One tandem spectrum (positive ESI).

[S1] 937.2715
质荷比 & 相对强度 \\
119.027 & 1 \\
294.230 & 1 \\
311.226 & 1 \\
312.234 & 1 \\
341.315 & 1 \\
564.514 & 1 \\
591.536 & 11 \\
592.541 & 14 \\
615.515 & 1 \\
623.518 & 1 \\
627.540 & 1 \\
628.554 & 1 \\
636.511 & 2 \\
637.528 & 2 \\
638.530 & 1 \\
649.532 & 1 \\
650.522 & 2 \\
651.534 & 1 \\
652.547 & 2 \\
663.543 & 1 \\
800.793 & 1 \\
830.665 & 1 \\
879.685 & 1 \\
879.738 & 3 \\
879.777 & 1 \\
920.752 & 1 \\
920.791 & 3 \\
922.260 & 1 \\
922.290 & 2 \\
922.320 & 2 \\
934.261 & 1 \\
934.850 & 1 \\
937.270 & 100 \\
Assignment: Unassigned. tR 10.4 min.

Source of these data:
Organism or sample type: Mus musculus
Run details: treatment: adipocyte conditioned medium, BSA; material: macrophages; genotype: wild type; method: QTOF positive mode
Study: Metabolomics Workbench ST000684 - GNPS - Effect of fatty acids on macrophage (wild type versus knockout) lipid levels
